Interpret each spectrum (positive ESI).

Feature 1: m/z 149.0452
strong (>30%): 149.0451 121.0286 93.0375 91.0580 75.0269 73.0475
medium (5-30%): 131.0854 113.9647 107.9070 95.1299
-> Not annotated. It comes off at 7.4 min.

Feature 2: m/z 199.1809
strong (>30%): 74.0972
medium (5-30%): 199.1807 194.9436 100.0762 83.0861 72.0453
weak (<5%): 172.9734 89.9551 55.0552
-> C11H23N2O+; most likely C11H22N2O as [M+H]+. No structure assigned. (p = 0.95). It comes off at 7.5 min.
Peak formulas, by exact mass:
  199.1807 C11H23N2O+ (precursor)
  100.0762 C5H10NO+ (C6H13N lost)
  83.0861 C6H11+
  74.0972 C4H12N+
  72.0453 C3H6NO+
  55.0552 C4H7+
Chance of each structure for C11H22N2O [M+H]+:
  3-cyclohexyl-1,1-diethylurea, CCN(CC)C(=O)NC1CCCCC1 20%
  not listed 80%

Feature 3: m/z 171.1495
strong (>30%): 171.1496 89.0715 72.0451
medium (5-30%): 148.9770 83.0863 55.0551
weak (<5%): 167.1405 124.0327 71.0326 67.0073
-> C9H19N2O+; most likely C9H18N2O as [M+H]+. No structure assigned. (p = 0.90). It comes off at 7.5 min.
Peak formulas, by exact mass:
  171.1496 C9H19N2O+ (precursor)
  89.0715 C3H9N2O+ (C6H10 lost)
  83.0863 C6H11+ (C3H8N2O lost)
  72.0451 C3H6NO+ (C6H13N lost)
  55.0551 C4H7+
Chance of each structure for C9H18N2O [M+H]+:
  3-Cyclohexyl-1,1-dimethylurea, CN(C)C(=O)NC1CCCCC1 28%
  not listed 72%

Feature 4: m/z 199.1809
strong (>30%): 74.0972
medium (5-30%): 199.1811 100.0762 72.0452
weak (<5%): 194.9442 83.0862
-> C11H23N2O+; most likely C11H22N2O as [M+H]+. No structure assigned. (p = 0.96). It comes off at 7.6 min.
Peak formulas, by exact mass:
  199.1811 C11H23N2O+ (precursor)
  100.0762 C5H10NO+ (C6H13N lost)
  83.0862 C6H11+
  74.0972 C4H12N+
  72.0452 C3H6NO+
Chance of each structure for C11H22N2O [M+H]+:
  3-cyclohexyl-1,1-diethylurea, CCN(CC)C(=O)NC1CCCCC1 20%
  not listed 80%

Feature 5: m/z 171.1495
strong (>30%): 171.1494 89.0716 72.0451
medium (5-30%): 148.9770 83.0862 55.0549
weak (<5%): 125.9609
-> C9H19N2O+; most likely C9H18N2O as [M+H]+. No structure assigned. (p = 0.91). It comes off at 7.6 min.
Peak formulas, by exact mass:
  171.1494 C9H19N2O+ (precursor)
  89.0716 C3H9N2O+ (C6H10 lost)
  83.0862 C6H11+ (C3H8N2O lost)
  72.0451 C3H6NO+ (C6H13N lost)
  55.0549 C4H7+
Chance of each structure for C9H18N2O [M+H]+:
  3-Cyclohexyl-1,1-dimethylurea, CN(C)C(=O)NC1CCCCC1 28%
  not listed 72%

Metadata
Organism: Synechococcus elongatus
Mass spectrometer: Q Exactive HF
Extract: 80% methanol
Treatment: CutA protein flow injection
Genotype: wild type
Dataset: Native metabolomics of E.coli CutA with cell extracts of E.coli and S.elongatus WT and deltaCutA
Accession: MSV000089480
